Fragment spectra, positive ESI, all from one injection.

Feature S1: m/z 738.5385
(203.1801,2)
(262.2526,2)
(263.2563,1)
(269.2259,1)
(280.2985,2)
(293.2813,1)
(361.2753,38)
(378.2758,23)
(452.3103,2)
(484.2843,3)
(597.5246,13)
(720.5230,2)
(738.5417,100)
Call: Ion C42H77NO7P+, likely [M+H]+ of C42H76NO7P; structure open. Likely class: Glycerophospholipids. Confidence 0.98. RT 7.0 min.
Peaks:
- m/z 738.5417 C42H77NO7P+ precursor
- m/z 597.5246 C40H69O3+ loss of C2H8NO4P
- m/z 484.2843 C25H43NO6P+
- m/z 378.2758 C19H41NO4P+
- m/z 361.2753 C23H37O3+
- m/z 280.2985 C19H38N+
- m/z 262.2526 C18H32N+
- m/z 203.1801 C15H23+

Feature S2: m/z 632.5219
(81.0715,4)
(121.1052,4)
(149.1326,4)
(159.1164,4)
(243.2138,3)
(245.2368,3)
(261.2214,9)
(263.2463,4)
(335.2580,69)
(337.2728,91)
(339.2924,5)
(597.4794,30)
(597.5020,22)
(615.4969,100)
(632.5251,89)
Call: Ion C39H70NO5+, likely [M+NH4]+ of C39H66O5; structure open. Likely class: Glycerolipids. Confidence 0.98. RT 7.0 min.
Peaks:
- m/z 632.5251 C39H70NO5+ precursor
- m/z 615.4969 C39H67O5+ loss of NH3
- m/z 337.2728 C21H37O3+
- m/z 335.2580 C21H35O3+
- m/z 261.2214 C18H29O+
- m/z 149.1326 C11H17+

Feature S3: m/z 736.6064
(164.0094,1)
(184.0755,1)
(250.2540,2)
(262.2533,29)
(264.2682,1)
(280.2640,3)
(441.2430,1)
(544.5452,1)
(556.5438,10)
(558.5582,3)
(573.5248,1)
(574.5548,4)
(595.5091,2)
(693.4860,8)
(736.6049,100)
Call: The ion is C44H82NO7+. Confidence 0.94. RT 7.0 min.
Peaks:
- m/z 736.6049 C44H82NO7+ precursor
- m/z 574.5548 C38H72NO2+ loss of C6H10O5
- m/z 558.5582 C38H72NO+ loss of C6H10O6
- m/z 556.5438 C38H70NO+ loss of C6H12O6
- m/z 544.5452 C37H70NO+ loss of C7H12O6
- m/z 280.2640 C18H34NO+
- m/z 264.2682 C18H34N+
- m/z 262.2533 C18H32N+
- m/z 250.2540 C17H32N+

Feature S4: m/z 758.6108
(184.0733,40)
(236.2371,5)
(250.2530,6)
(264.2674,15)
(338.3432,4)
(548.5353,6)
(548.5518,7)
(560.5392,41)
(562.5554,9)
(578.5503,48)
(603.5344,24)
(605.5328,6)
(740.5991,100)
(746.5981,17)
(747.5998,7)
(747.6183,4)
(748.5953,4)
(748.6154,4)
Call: Formula only (level 4): C43H83NO9, [M+H]+. RT 7.0 min.
Peaks:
- m/z 740.5991 C43H82NO8+ loss of H2O
- m/z 605.5328 C35H73O7+ loss of C8H11NO2
- m/z 578.5503 C37H72NO3+ loss of C6H12O6
- m/z 562.5554 C37H72NO2+ loss of C6H12O7
- m/z 560.5392 C37H70NO2+ loss of C6H14O7
- m/z 264.2674 C18H34N+
- m/z 250.2530 C17H32N+
- m/z 236.2371 C16H30N+
- m/z 184.0733 C9H12O4+•

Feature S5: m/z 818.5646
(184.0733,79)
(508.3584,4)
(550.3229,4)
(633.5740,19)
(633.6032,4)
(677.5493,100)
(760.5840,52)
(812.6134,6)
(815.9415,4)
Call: The ion is C47H81NO8P+. Confidence 0.96. RT 7.0 min.
Peaks:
- m/z 677.5493 C45H73O4+ loss of C2H8NO4P
- m/z 184.0733 C5H15NO4P+

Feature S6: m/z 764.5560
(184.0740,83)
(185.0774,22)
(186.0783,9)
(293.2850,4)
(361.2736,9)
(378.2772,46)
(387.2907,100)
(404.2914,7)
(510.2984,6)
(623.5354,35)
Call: The ion is C44H79NO7P+. Likely class: Glycerophospholipids. Confidence 0.99. RT 7.1 min.
Peaks:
- m/z 510.2984 C27H45NO6P+
- m/z 404.2914 C21H43NO4P+
- m/z 387.2907 C25H39O3+
- m/z 361.2736 C23H37O3+
- m/z 293.2850 C20H37O+
- m/z 184.0740 C5H15NO4P+

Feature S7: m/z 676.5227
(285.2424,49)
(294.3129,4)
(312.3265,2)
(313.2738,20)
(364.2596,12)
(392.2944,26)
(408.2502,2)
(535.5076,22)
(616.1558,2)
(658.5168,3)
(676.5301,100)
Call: Ion C37H75NO7P+, likely [M+H]+ of C37H74NO7P; structure open. Confidence 1.00. RT 7.1 min.
Peaks:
- m/z 676.5301 C37H75NO7P+ precursor
- m/z 658.5168 C37H73NO6P+ loss of H2O
- m/z 535.5076 C35H67O3+ loss of C2H8NO4P
- m/z 392.2944 C20H43NO4P+
- m/z 364.2596 C18H39NO4P+
- m/z 313.2738 C19H37O3+
- m/z 285.2424 C17H33O3+

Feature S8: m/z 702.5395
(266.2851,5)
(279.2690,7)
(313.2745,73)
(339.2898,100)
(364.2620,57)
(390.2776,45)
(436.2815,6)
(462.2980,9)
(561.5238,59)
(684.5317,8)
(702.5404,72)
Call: Ion C39H77NO7P+, likely [M+H]+ of C39H76NO7P; structure open. Confidence 0.99. RT 7.1 min.
Peaks:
- m/z 702.5404 C39H77NO7P+ precursor
- m/z 684.5317 C39H75NO6P+ loss of H2O
- m/z 561.5238 C37H69O3+ loss of C2H8NO4P
- m/z 462.2980 C23H45NO6P+
- m/z 436.2815 C21H43NO6P+
- m/z 390.2776 C20H41NO4P+
- m/z 339.2898 C21H39O3+
- m/z 313.2745 C19H37O3+
- m/z 279.2690 C19H35O+
- m/z 266.2851 C18H36N+

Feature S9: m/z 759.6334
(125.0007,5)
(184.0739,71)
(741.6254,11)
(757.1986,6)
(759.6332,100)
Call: SM 38:1;O2, C43H87N2O6P, [M+H]+; sphingomyelin by its class-specific fragments. RT 7.1 min.
Peaks:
- m/z 759.6332 C43H88N2O6P+ precursor
- m/z 741.6254 C43H86N2O5P+ loss of H2O
- m/z 184.0739 C5H15NO4P+
- m/z 125.0007 C2H6O4P+

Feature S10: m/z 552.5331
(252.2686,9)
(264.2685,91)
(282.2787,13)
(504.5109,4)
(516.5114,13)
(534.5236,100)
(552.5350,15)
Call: Lipid: Cer 18:1;O2/17:0 (C35H69NO3, [M+H]+). RT 7.2 min.
Peaks:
- m/z 552.5350 C35H70NO3+ precursor
- m/z 534.5236 C35H68NO2+ loss of H2O
- m/z 516.5114 C35H66NO+ loss of 2 H2O
- m/z 504.5109 C34H66NO+ loss of CH4O2
- m/z 282.2787 C18H36NO+
- m/z 264.2685 C18H34N+
- m/z 252.2686 C17H34N+

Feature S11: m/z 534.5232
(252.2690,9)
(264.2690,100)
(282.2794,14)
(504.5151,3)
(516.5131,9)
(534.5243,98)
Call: The ion is C35H68NO2+. Confidence 1.00. RT 7.2 min.
Peaks:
- m/z 534.5243 C35H68NO2+ precursor
- m/z 516.5131 C35H66NO+ loss of H2O
- m/z 282.2794 C18H36NO+
- m/z 264.2690 C18H34N+
- m/z 252.2690 C17H34N+

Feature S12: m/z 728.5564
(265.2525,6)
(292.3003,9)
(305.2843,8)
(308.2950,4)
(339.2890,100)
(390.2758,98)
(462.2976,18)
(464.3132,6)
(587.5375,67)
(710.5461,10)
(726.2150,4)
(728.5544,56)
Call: Ion C41H79NO7P+, likely [M+H]+ of C41H78NO7P; structure open. Likely class: Glycerophospholipids. Confidence 0.97. RT 7.2 min.
Peaks:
- m/z 728.5544 C41H79NO7P+ precursor
- m/z 710.5461 C41H77NO6P+ loss of H2O
- m/z 587.5375 C39H71O3+ loss of C2H8NO4P
- m/z 464.3132 C23H47NO6P+
- m/z 462.2976 C23H45NO6P+
- m/z 390.2758 C20H41NO4P+
- m/z 339.2890 C21H39O3+
- m/z 308.2950 C20H38NO+
- m/z 305.2843 C21H37O+
- m/z 292.3003 C20H38N+
- m/z 265.2525 C18H33O+

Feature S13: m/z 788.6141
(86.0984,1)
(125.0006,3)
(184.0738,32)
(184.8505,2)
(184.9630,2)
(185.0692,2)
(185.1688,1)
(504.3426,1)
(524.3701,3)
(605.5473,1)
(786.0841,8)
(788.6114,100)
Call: PC 36:1, C44H86NO8P, [M+H]+; phosphatidylcholine by its class-specific fragments. RT 7.2 min.
Peaks:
- m/z 788.6114 C44H87NO8P+ precursor
- m/z 524.3701 C26H55NO7P+
- m/z 184.0738 C5H15NO4P+
- m/z 125.0006 C2H6O4P+

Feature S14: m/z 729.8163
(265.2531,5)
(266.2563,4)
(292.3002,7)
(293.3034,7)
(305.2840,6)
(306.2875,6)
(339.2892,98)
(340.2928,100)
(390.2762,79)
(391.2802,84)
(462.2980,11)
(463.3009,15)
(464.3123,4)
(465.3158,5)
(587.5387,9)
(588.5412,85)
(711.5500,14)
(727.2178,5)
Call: Unknown. RT 7.2 min.

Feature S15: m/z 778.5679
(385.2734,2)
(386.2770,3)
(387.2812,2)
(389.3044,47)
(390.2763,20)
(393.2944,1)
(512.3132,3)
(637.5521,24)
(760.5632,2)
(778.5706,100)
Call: Ion C45H81NO7P+, likely [M+H]+ of C45H80NO7P; structure open. Confidence 0.99. RT 7.2 min.
Peaks:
- m/z 778.5706 C45H81NO7P+ precursor
- m/z 512.3132 C27H47NO6P+
- m/z 390.2763 C20H41NO4P+
- m/z 389.3044 C25H41O3+

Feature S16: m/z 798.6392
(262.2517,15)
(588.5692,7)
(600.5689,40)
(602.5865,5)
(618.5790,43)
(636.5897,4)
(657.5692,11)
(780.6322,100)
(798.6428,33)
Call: Ion C46H88NO9+, likely [M+H]+ of C46H87NO9; structure open. Confidence 0.99. RT 7.3 min.
Peaks:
- m/z 798.6428 C46H88NO9+ precursor
- m/z 780.6322 C46H86NO8+ loss of H2O
- m/z 657.5692 C39H77O7+ loss of C7H11NO2
- m/z 636.5897 C40H78NO4+ loss of C6H10O5
- m/z 618.5790 C40H76NO3+ loss of C6H12O6
- m/z 602.5865 C40H76NO2+ loss of C6H12O7
- m/z 588.5692 C39H74NO2+
- m/z 262.2517 C18H32N+

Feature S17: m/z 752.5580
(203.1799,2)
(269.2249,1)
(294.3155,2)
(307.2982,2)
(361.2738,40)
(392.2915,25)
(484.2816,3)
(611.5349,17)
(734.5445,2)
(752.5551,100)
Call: Lipid PE O-38:5 (C43H78NO7P, [M+H]+); chains and positions are not fixed. Confidence 0.99. RT 7.4 min.
Peaks:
- m/z 752.5551 C43H79NO7P+ precursor
- m/z 734.5445 C43H77NO6P+ loss of H2O
- m/z 484.2816 C25H43NO6P+
- m/z 392.2915 C20H43NO4P+
- m/z 361.2738 C23H37O3+
- m/z 307.2982 C21H39O+
- m/z 294.3155 C20H40N+
- m/z 203.1799 C15H23+

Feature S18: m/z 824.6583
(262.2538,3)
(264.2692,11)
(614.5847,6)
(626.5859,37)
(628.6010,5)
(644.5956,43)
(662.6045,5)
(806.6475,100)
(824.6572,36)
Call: Ion C48H90NO9+, likely [M+H]+ of C48H89NO9; structure open. Likely class: Sphingolipids. Confidence 0.99. RT 7.4 min.
Peaks:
- m/z 824.6572 C48H90NO9+ precursor
- m/z 806.6475 C48H88NO8+ loss of H2O
- m/z 662.6045 C42H80NO4+ loss of C6H10O5
- m/z 644.5956 C42H78NO3+ loss of C6H12O6
- m/z 628.6010 C42H78NO2+ loss of C6H12O7
- m/z 626.5859 C42H76NO2+ loss of C6H14O7
- m/z 264.2692 C18H34N+

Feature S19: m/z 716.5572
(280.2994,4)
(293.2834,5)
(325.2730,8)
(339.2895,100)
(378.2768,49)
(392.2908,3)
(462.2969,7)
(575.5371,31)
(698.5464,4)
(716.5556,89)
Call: Ion C40H79NO7P+, likely [M+H]+ of C40H78NO7P; structure open. Confidence 1.00. RT 7.4 min.
Peaks:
- m/z 716.5556 C40H79NO7P+ precursor
- m/z 575.5371 C38H71O3+ loss of C2H8NO4P
- m/z 462.2969 C23H45NO6P+
- m/z 339.2895 C21H39O3+
- m/z 325.2730 C20H37O3+
- m/z 293.2834 C20H37O+
- m/z 280.2994 C19H38N+

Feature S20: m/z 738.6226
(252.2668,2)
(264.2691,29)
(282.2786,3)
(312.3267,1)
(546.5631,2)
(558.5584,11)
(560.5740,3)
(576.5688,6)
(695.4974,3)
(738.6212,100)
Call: The ion is C44H84NO7+. Likely class: Sphingolipids. Confidence 0.98. RT 7.4 min.
Peaks:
- m/z 738.6212 C44H84NO7+ precursor
- m/z 576.5688 C38H74NO2+ loss of C6H10O5
- m/z 560.5740 C38H74NO+ loss of C6H10O6
- m/z 558.5584 C38H72NO+ loss of C6H12O6
- m/z 546.5631 C37H72NO+ loss of C7H12O6
- m/z 282.2786 C18H36NO+
- m/z 264.2691 C18H34N+

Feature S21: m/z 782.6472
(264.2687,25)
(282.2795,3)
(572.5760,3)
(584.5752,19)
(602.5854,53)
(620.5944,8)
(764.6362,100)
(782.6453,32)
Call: Ion C46H88NO8+, likely [M+H]+ of C46H87NO8; structure open. Likely class: Sphingolipids. Confidence 0.94. RT 7.4 min.
Peaks:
- m/z 782.6453 C46H88NO8+ precursor
- m/z 764.6362 C46H86NO7+ loss of H2O
- m/z 620.5944 C40H78NO3+ loss of C6H10O5
- m/z 602.5854 C40H76NO2+ loss of C6H12O6
- m/z 584.5752 C40H74NO+ loss of C6H14O7
- m/z 264.2687 C18H34N+

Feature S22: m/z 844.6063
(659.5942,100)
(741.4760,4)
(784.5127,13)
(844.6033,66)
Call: Level 3: PS 40:2 | C46H86NO10P | [M+H]+. RT 7.4 min.
Peaks:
- m/z 844.6033 C46H87NO10P+ precursor
- m/z 659.5942 C43H79O4+ loss of C3H8NO6P

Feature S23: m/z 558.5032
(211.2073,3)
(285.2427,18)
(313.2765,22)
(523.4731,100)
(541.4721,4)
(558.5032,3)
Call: Lipid: DG 14:0_16:0 (C33H64O5, [M+NH4]+). RT 7.4 min.
Peaks:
- m/z 558.5032 C33H68NO5+ precursor
- m/z 523.4731 C33H63O4+ loss of H2O + NH3
- m/z 285.2427 C17H33O3+

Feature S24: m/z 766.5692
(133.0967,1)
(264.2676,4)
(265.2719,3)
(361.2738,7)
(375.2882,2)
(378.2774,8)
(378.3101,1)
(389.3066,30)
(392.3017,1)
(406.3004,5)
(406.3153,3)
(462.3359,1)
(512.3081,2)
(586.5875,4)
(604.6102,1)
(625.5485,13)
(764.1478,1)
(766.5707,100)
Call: The ion is C44H81NO7P+. Likely class: Glycerophospholipids. Confidence 0.99. RT 7.5 min.
Peaks:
- m/z 766.5707 C44H81NO7P+ precursor
- m/z 462.3359 C24H49NO5P+
- m/z 389.3066 C25H41O3+
- m/z 375.2882 C24H39O3+
- m/z 361.2738 C23H37O3+
- m/z 264.2676 C18H34N+

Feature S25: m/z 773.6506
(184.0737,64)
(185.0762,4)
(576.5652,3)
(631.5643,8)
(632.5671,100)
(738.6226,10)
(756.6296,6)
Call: Level 3: SM 39:1;O2 | C44H89N2O6P | [M+H]+. RT 7.5 min.
Peaks:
- m/z 756.6296 C44H87NO6P+ loss of NH3
- m/z 184.0737 C5H15NO4P+

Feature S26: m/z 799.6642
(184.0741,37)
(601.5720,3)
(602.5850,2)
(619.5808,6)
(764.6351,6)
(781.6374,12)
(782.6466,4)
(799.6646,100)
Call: Level 3: SM 41:2;O2 | C46H91N2O6P | [M+H]+. RT 7.5 min.
Peaks:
- m/z 799.6646 C46H92N2O6P+ precursor
- m/z 782.6466 C46H89NO6P+ loss of NH3
- m/z 781.6374 C46H88NO6P+•
- m/z 764.6351 C46H87NO5P+ loss of H2O + NH3
- m/z 602.5850 C40H76NO2+ loss of C6H16NO4P
- m/z 184.0741 C5H15NO4P+

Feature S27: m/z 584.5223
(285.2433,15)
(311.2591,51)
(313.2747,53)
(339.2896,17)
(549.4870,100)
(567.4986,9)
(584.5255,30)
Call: Fragments are those of a diacylglycerol. Mass fits DG 16:0_16:1, C35H66O5, as [M+NH4]+. Double-bond positions are not determined. RT 7.5 min.
Peaks:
- m/z 584.5255 C35H70NO5+ precursor
- m/z 567.4986 C35H67O5+ loss of NH3
- m/z 549.4870 C35H65O4+ loss of H2O + NH3
- m/z 339.2896 C21H39O3+
- m/z 313.2747 C19H37O3+
- m/z 311.2591 C19H35O3+
- m/z 285.2433 C17H33O3+

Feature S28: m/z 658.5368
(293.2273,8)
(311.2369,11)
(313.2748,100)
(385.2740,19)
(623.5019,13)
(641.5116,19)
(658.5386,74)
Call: diacylglycerol; DG 16:0_22:6; C41H68O5; [M+NH4]+. RT 7.5 min.
Peaks:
- m/z 658.5386 C41H72NO5+ precursor
- m/z 641.5116 C41H69O5+ loss of NH3
- m/z 623.5019 C41H67O4+ loss of H2O + NH3
- m/z 385.2740 C25H37O3+
- m/z 313.2748 C19H37O3+
- m/z 311.2369 C22H31O+
- m/z 293.2273 C22H29+

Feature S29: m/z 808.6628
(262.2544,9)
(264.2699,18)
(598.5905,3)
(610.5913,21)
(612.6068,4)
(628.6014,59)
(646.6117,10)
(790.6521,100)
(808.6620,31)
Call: Ion C48H90NO8+, likely [M+H]+ of C48H89NO8; structure open. Confidence 0.99. RT 7.5 min.
Peaks:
- m/z 808.6620 C48H90NO8+ precursor
- m/z 790.6521 C48H88NO7+ loss of H2O
- m/z 646.6117 C42H80NO3+ loss of C6H10O5
- m/z 628.6014 C42H78NO2+ loss of C6H12O6
- m/z 610.5913 C42H76NO+ loss of C6H14O7
- m/z 264.2699 C18H34N+
- m/z 262.2544 C18H32N+

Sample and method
Organism: Mus musculus
Health: control
Material: Sciatic Nerve
Method: positive ion mode
Genotype: db/m control
Title: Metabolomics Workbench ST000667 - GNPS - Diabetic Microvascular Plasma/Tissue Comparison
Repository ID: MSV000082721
